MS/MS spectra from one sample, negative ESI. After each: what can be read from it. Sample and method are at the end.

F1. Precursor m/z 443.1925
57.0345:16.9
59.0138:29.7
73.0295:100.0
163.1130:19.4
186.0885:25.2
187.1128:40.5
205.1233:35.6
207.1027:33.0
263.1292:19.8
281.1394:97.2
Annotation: Ion C21H31O10-, likely [M-H]- of C21H32O10; structure open. Estimated probability 0.97. Collision energy 27.5.
Fragment ions: m/z 281.1394 C15H21O5- (C6H10O5 lost) | m/z 263.1292 C15H19O4- (C6H12O6 lost) | m/z 207.1027 C12H15O3- | m/z 205.1233 C13H17O2- | m/z 187.1128 C13H15O- | m/z 163.1130 C11H15O- | m/z 73.0295 C3H5O2- | m/z 59.0138 C2H3O2- | m/z 57.0345 C3H5O-

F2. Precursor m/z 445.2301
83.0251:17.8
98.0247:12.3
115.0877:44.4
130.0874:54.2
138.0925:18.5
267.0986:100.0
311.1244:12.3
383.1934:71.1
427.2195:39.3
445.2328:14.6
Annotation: Ion C19H33N4O8-, likely [M-H]- of C19H34N4O8; structure open. Class: Polypeptides. Estimated probability 1.00. Collision energy 27.5.
Fragment ions: m/z 445.2328 C19H33N4O8- precursor | m/z 427.2195 C19H31N4O7- (H2O lost) | m/z 383.1934 C17H27N4O6- (C2H6O2 lost) | m/z 311.1244 C14H19N2O6- (C5H14N2O2 lost) | m/z 267.0986 C12H15N2O5- (C7H18N2O3 lost) | m/z 138.0925 C8H12NO- | m/z 130.0874 C6H12NO2- | m/z 115.0877 C5H11N2O- | m/z 98.0247 C4H4NO2- | m/z 83.0251 C3H3N2O-

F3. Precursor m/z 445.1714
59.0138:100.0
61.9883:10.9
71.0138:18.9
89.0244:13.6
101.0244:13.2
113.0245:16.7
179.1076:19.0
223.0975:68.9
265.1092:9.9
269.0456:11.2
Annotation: Composition C20H29O11-; not identified further. Estimated probability 0.99. Collision energy 27.5.
Fragment ions: m/z 265.1092 C14H17O5- (C6H12O6 lost) | m/z 223.0975 C12H15O4- | m/z 179.1076 C11H15O2- | m/z 113.0245 C5H5O3- | m/z 101.0244 C4H5O3- | m/z 89.0244 C3H5O3- | m/z 71.0138 C3H3O2- | m/z 59.0138 C2H3O2-

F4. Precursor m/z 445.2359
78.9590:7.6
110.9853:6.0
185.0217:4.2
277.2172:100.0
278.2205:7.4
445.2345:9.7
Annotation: Ion C22H38O7P-, likely [M-H]- of C22H39O7P; structure open. Class: Glycerophospholipids. Estimated probability 0.98. Collision energy 27.5.
Candidates for C22H39O7P [M-H]-, with the chance of each: 13% CCC=CCC=CCC=CCCCCCCCC(=O)OCC(O)COP(=O)(O)OC (in silico) | 4% CCC=CCC=CCC=CCCCCCCCC(=O)OC(CO)COP(=O)(O)OC (in silico) | 83% something else
Fragment ions: m/z 445.2345 C22H38O7P- precursor | m/z 277.2172 C18H29O2- (C4H9O5P lost) | m/z 185.0217 C4H10O6P- | m/z 110.9853 CH4O4P- | m/z 78.9590 O3P-

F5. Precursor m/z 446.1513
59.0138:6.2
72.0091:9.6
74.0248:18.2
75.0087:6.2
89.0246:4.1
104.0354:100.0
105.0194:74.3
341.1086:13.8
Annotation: Ion formula probably C15H28NO14-. Estimated probability 0.66. Collision energy 27.5.
Fragment ions: m/z 341.1086 C12H21O11- (C3H7NO3 lost) | m/z 105.0194 C3H5O4- | m/z 104.0354 C3H6NO3- | m/z 89.0246 C3H5O3- | m/z 75.0087 C2H3O3- | m/z 74.0248 C2H4NO2- | m/z 72.0091 C2H2NO2- | m/z 59.0138 C2H3O2-

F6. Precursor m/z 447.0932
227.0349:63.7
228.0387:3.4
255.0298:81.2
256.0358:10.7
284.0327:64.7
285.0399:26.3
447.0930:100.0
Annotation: C21H20O11, seen as [M-H]-. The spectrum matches Kaempferol-3-O-glucoside, O=c1c(OC2OC(CO)C(O)C(O)C2O)c(-c2ccc(O)cc2)oc2cc(O)cc(O)c12 (MSI level 2). Stereochemistry is not determined. Collision energy 27.5.
Fragment ions: m/z 447.0930 C21H19O11- precursor | m/z 285.0399 C15H9O6- (C6H10O5 lost) | m/z 284.0327 C15H8O6-• | m/z 227.0349 C13H7O4-

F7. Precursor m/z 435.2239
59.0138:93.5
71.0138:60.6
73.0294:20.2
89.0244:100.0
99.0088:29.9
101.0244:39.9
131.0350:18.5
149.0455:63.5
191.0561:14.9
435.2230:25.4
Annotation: Ion C20H35O10-, likely [M-H]- of C20H36O10; structure open. Estimated probability 0.98. Collision energy 27.5.
Fragment ions: m/z 435.2230 C20H35O10- precursor | m/z 191.0561 C7H11O6- | m/z 149.0455 C5H9O5- | m/z 131.0350 C5H7O4- | m/z 101.0244 C4H5O3- | m/z 99.0088 C4H3O3- | m/z 89.0244 C3H5O3- | m/z 73.0294 C3H5O2- | m/z 71.0138 C3H3O2- | m/z 59.0138 C2H3O2-

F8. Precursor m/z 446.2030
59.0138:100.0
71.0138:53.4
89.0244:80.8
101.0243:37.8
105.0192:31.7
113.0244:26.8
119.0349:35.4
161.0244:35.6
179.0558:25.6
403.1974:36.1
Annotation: Composition C20H32NO10-; not identified further. Estimated probability 0.94. Collision energy 27.5.
Fragment ions: m/z 403.1974 C19H31O9- (HNCO lost) | m/z 179.0558 C6H11O6- | m/z 161.0244 C9H5O3- | m/z 119.0349 C4H7O4- | m/z 113.0244 C5H5O3- | m/z 105.0192 C3H5O4- | m/z 101.0243 C4H5O3- | m/z 89.0244 C3H5O3- | m/z 71.0138 C3H3O2- | m/z 59.0138 C2H3O2-

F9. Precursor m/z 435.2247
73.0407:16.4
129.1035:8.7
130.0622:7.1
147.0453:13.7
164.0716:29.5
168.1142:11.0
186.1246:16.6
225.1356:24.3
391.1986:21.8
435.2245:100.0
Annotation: Ion C21H31N4O6-, likely [M-H]- of C21H32N4O6; structure open. Class: Polypeptides. Estimated probability 0.99. Collision energy 27.5.
Candidates for C21H32N4O6 [M-H]-, with the chance of each: 10% CCC(C)C(NC(=O)CNC(=O)C(N)C(C)O)C(=O)NC(Cc1ccccc1)C(=O)O (in silico) | 90% something else
Fragment ions: m/z 435.2245 C21H31N4O6- precursor | m/z 391.1986 C19H27N4O5- (C2H4O lost) | m/z 186.1246 C8H16N3O2- | m/z 168.1142 C8H14N3O- | m/z 164.0716 C9H10NO2- | m/z 147.0453 C9H7O2- | m/z 130.0622 C4H8N3O2- | m/z 129.1035 C6H13N2O- | m/z 73.0407 C2H5N2O-

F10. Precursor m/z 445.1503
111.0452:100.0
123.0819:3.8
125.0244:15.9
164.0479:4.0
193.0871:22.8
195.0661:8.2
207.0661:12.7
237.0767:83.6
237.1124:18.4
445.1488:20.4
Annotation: Ion C23H25O9-, likely [M-H]- of C23H26O9; structure open. Estimated probability 0.99. Collision energy 27.5.
Fragment ions: m/z 445.1488 C23H25O9- precursor | m/z 237.0767 C12H13O5- | m/z 207.0661 C11H11O4- | m/z 195.0661 C10H11O4- | m/z 193.0871 C11H13O3- | m/z 125.0244 C6H5O3- | m/z 111.0452 C6H7O2-

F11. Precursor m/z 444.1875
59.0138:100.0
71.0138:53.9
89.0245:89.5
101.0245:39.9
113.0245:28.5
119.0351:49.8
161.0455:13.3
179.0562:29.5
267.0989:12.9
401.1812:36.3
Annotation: Composition C20H30NO10-; not identified further. Estimated probability 0.93. Collision energy 27.5.
Fragment ions: m/z 401.1812 C19H29O9- (HNCO lost) | m/z 179.0562 C6H11O6- | m/z 161.0455 C6H9O5- | m/z 119.0351 C4H7O4- | m/z 113.0245 C5H5O3- | m/z 101.0245 C4H5O3- | m/z 89.0245 C3H5O3- | m/z 71.0138 C3H3O2- | m/z 59.0138 C2H3O2-

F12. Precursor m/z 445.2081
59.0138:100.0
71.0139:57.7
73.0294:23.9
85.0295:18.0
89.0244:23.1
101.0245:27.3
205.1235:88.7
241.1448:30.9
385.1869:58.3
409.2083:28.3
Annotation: Composition C21H33O10-; not identified further. Estimated probability 0.99. Collision energy 27.5.
Fragment ions: m/z 385.1869 C19H29O8- (C2H4O2 lost) | m/z 241.1448 C13H21O4- | m/z 205.1235 C13H17O2- | m/z 101.0245 C4H5O3- | m/z 89.0244 C3H5O3- | m/z 85.0295 C4H5O2- | m/z 73.0294 C3H5O2- | m/z 71.0139 C3H3O2- | m/z 59.0138 C2H3O2-

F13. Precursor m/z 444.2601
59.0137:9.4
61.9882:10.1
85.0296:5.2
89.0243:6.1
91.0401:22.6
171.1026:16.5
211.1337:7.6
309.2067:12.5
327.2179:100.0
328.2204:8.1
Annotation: Formula only (level 4): ion C22H38NO8-; adduct uncertain. Collision energy 27.5.
Fragment ions: m/z 327.2179 C18H31O5- (C4H7NO3 lost) | m/z 309.2067 C18H29O4- (C4H9NO4 lost) | m/z 211.1337 C12H19O3- | m/z 171.1026 C9H15O3- | m/z 91.0401 C3H7O3- | m/z 89.0243 C3H5O3- | m/z 85.0296 C4H5O2- | m/z 59.0137 C2H3O2-

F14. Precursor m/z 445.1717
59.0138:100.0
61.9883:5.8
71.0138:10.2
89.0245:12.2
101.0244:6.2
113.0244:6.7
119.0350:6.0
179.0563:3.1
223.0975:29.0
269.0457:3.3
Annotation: Composition C20H29O11-; not identified further. Estimated probability 1.00. Collision energy 27.5.
Fragment ions: m/z 223.0975 C12H15O4- | m/z 119.0350 C4H7O4- | m/z 113.0244 C5H5O3- | m/z 101.0244 C4H5O3- | m/z 89.0245 C3H5O3- | m/z 71.0138 C3H3O2- | m/z 59.0138 C2H3O2-

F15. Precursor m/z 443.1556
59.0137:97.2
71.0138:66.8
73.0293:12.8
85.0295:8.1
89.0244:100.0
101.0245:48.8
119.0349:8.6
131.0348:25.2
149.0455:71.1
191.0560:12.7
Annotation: Ion C20H27O11-, likely [M-H]- of C20H28O11; structure open. Estimated probability 0.74. Collision energy 27.5.
Fragment ions: m/z 191.0560 C7H11O6- | m/z 149.0455 C5H9O5- | m/z 131.0348 C5H7O4- | m/z 119.0349 C4H7O4- | m/z 101.0245 C4H5O3- | m/z 89.0244 C3H5O3- | m/z 85.0295 C4H5O2- | m/z 73.0293 C3H5O2- | m/z 71.0138 C3H3O2- | m/z 59.0137 C2H3O2-

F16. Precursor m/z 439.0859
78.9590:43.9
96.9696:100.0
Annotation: Ion C12H24O15P-, likely [M-H]- of C12H25O15P; structure open. Estimated probability 0.98. Collision energy 27.5.
Candidates for C12H25O15P [M-H]-, with the chance of each: 7% O=P(O)(O)OC(O)C(O)C(O)C(O)C(O)COC1OC(CO)C(O)C(O)C1O (in silico) | 3% O=P(O)(O)OCC(O)C(O)C(O)C(O)C(O)OCC1OC(O)C(O)C(O)C1O (in silico) | 90% something else
Fragment ions: m/z 96.9696 H2O4P- | m/z 78.9590 O3P-

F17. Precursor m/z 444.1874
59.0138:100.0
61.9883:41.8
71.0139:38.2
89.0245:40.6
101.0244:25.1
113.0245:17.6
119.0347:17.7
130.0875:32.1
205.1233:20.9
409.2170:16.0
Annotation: Composition C20H30NO10-; not identified further. Estimated probability 0.90. Collision energy 27.5.
Fragment ions: m/z 205.1233 C13H17O2- | m/z 130.0875 C6H12NO2- | m/z 119.0347 C4H7O4- | m/z 113.0245 C5H5O3- | m/z 101.0244 C4H5O3- | m/z 89.0245 C3H5O3- | m/z 71.0139 C3H3O2- | m/z 59.0138 C2H3O2-

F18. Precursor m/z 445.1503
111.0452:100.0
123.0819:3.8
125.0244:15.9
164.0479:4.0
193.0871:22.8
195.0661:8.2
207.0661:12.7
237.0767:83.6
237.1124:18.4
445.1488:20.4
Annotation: Ion C23H25O9-, likely [M-H]- of C23H26O9; structure open. Estimated probability 0.99. Collision energy 27.5.
Fragment ions: m/z 445.1488 C23H25O9- precursor | m/z 237.0767 C12H13O5- | m/z 207.0661 C11H11O4- | m/z 195.0661 C10H11O4- | m/z 193.0871 C11H13O3- | m/z 125.0244 C6H5O3- | m/z 111.0452 C6H7O2-

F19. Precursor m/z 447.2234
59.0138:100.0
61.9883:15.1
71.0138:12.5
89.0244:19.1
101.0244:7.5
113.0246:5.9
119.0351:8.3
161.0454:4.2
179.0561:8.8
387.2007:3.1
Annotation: Composition C21H35O10-; not identified further. Class: Prenol lipids. Estimated probability 1.00. Collision energy 27.5.
Fragment ions: m/z 179.0561 C6H11O6- | m/z 161.0454 C6H9O5- | m/z 119.0351 C4H7O4- | m/z 113.0246 C5H5O3- | m/z 101.0244 C4H5O3- | m/z 89.0244 C3H5O3- | m/z 71.0138 C3H3O2- | m/z 59.0138 C2H3O2-

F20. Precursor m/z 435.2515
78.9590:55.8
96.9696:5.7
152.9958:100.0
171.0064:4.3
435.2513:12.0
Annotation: LPA 18:1, C21H41O7P, [M-H]- (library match). Class: lysophosphatidic acid. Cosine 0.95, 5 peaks. Collision energy 27.5.
Fragment ions: m/z 435.2513 C21H40O7P- precursor | m/z 171.0064 C3H8O6P- | m/z 152.9958 C3H6O5P- | m/z 96.9696 H2O4P- | m/z 78.9590 O3P-

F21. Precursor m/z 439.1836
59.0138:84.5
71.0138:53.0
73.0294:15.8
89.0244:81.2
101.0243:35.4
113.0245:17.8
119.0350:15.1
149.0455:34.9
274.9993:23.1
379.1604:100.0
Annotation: Composition C18H31O12-; not identified further. Estimated probability 1.00. Collision energy 27.5.
Fragment ions: m/z 379.1604 C16H27O10- (C2H4O2 lost) | m/z 149.0455 C5H9O5- | m/z 119.0350 C4H7O4- | m/z 113.0245 C5H5O3- | m/z 101.0243 C4H5O3- | m/z 89.0244 C3H5O3- | m/z 73.0294 C3H5O2- | m/z 71.0138 C3H3O2- | m/z 59.0138 C2H3O2-

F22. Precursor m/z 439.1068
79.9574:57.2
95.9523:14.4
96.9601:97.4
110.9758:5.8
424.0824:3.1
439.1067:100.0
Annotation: Ion C20H23O9S-, likely [M-H]- of C20H24O9S; structure open. Estimated probability 0.93. Collision energy 27.5.
Candidates for C20H24O9S [M-H]-, with the chance of each: 13% COc1cc(CC2COC(c3ccc(O)c(OC)c3)C2COS(=O)(=O)O)ccc1O (in silico) | 5% COc1cc(C2c3cc(O)c(OC)cc3CC(CO)C2COS(=O)(=O)O)ccc1O | 82% something else
Fragment ions: m/z 439.1067 C20H23O9S- precursor | m/z 110.9758 CH3O4S- | m/z 96.9601 HO4S-

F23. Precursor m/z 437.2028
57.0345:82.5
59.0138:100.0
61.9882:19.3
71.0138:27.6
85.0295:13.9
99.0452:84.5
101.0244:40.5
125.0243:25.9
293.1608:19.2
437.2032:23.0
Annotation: Composition C19H33O11-; not identified further. Estimated probability 1.00. Collision energy 27.5.
Fragment ions: m/z 437.2032 C19H33O11- precursor | m/z 293.1608 C13H25O7- (C6H8O4 lost) | m/z 125.0243 C6H5O3- | m/z 101.0244 C4H5O3- | m/z 99.0452 C5H7O2- | m/z 85.0295 C4H5O2- | m/z 71.0138 C3H3O2- | m/z 59.0138 C2H3O2- | m/z 57.0345 C3H5O-

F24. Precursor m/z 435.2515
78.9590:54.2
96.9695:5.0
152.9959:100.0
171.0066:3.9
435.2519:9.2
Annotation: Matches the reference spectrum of LPA 18:1: C21H41O7P, ion [M-H]-. Belongs to lysophosphatidic acid. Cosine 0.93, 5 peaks. Collision energy 27.5.
Fragment ions: m/z 435.2519 C21H40O7P- precursor | m/z 171.0066 C3H8O6P- | m/z 152.9959 C3H6O5P- | m/z 96.9695 H2O4P- | m/z 78.9590 O3P-

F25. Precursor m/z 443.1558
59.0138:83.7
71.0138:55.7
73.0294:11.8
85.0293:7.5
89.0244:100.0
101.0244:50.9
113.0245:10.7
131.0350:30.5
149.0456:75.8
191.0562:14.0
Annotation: Ion C20H27O11-, likely [M-H]- of C20H28O11; structure open. Estimated probability 0.75. Collision energy 27.5.
Fragment ions: m/z 191.0562 C7H11O6- | m/z 149.0456 C5H9O5- | m/z 131.0350 C5H7O4- | m/z 113.0245 C5H5O3- | m/z 101.0244 C4H5O3- | m/z 89.0244 C3H5O3- | m/z 85.0293 C4H5O2- | m/z 73.0294 C3H5O2- | m/z 71.0138 C3H3O2- | m/z 59.0138 C2H3O2-

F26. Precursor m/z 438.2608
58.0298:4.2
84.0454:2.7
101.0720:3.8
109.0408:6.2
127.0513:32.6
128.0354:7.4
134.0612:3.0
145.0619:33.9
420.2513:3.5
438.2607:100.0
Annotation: Ion formula probably C22H36N3O6-. Class: Carboxylic acids and derivatives. Estimated probability 0.60. Collision energy 27.5.
Fragment ions: m/z 438.2607 C22H36N3O6- precursor | m/z 420.2513 C22H34N3O5- (H2O lost) | m/z 145.0619 C5H9N2O3- | m/z 134.0612 C8H8NO- | m/z 128.0354 C5H6NO3- | m/z 127.0513 C5H7N2O2- | m/z 109.0408 C5H5N2O- | m/z 101.0720 C4H9N2O- | m/z 84.0454 C4H6NO- | m/z 58.0298 C2H4NO-

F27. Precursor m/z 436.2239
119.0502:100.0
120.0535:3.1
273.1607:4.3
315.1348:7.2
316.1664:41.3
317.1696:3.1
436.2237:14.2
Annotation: Composition C25H30N3O4-; not identified further. Class: Benzene and substituted derivatives. Estimated probability 1.00. Collision energy 27.5.
Fragment ions: m/z 436.2237 C25H30N3O4- precursor | m/z 316.1664 C17H22N3O3- (C8H8O lost) | m/z 315.1348 C17H19N2O4- (C8H11N lost) | m/z 273.1607 C16H21N2O2- (C9H9NO2 lost) | m/z 119.0502 C8H7O-

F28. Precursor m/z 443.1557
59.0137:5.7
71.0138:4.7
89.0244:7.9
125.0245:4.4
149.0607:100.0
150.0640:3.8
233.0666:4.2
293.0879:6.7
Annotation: Putatively Forsythenside L (C20H28O11, [M-H]-): C=CCc1ccc(OC2OC(COC3OCC(O)C(O)C3O)C(O)C(O)C2O)c(O)c1 Stereochemistry is not determined. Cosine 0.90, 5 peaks. Collision energy 27.5.
Fragment ions: m/z 293.0879 C11H17O9- (C9H10O2 lost) | m/z 233.0666 C9H13O7- | m/z 149.0607 C9H9O2- | m/z 125.0245 C6H5O3- | m/z 89.0244 C3H5O3- | m/z 71.0138 C3H3O2- | m/z 59.0137 C2H3O2-

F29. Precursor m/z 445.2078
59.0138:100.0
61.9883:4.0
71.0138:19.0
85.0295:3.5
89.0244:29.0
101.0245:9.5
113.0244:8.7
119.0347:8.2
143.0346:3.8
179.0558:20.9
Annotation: Ion C21H33O10-, likely [M-H]- of C21H34O10; structure open. Estimated probability 0.73. Collision energy 27.5.
Candidates, with the chance of each: 5% CC(C=CC1(O)C(C)(C)CC(OC2OC(CO)C(O)C(O)C2O)CC1(C)O)=CC(=O)O as [M-H]- | 4% CC(=O)C=CC=C1C(C)(C)CC(OC2OC(CO)C(O)C(O)C2O)CC1(C)O as [M+HCOO]- | 3% CC(=CCC(COC1OC(CO)C(O)C(O)C1O)C(C)C(=O)O)CC1CC(C)C(=O)O1 as [M-H]- | 88% something else
Fragment ions: m/z 179.0558 C6H11O6- | m/z 119.0347 C4H7O4- | m/z 113.0244 C5H5O3- | m/z 101.0245 C4H5O3- | m/z 89.0244 C3H5O3- | m/z 71.0138 C3H3O2- | m/z 59.0138 C2H3O2-

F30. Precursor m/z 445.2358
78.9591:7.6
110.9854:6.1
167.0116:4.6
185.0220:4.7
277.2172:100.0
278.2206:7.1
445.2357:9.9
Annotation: Ion C22H38O7P-, likely [M-H]- of C22H39O7P; structure open. Class: Glycerophospholipids. Estimated probability 0.98. Collision energy 27.5.
Candidates for C22H39O7P [M-H]-, with the chance of each: 13% CCC=CCC=CCC=CCCCCCCCC(=O)OCC(O)COP(=O)(O)OC (in silico) | 4% CCC=CCC=CCC=CCCCCCCCC(=O)OC(CO)COP(=O)(O)OC (in silico) | 83% something else
Fragment ions: m/z 445.2357 C22H38O7P- precursor | m/z 277.2172 C18H29O2- (C4H9O5P lost) | m/z 185.0220 C4H10O6P- | m/z 167.0116 C4H8O5P- | m/z 110.9854 CH4O4P- | m/z 78.9591 O3P-

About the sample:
Source given for the study: Pinellia ternata
Instrument: Q Exactive
Project: Reference metabolome of Pinellia ternata, several tissues, redundant spectra removed
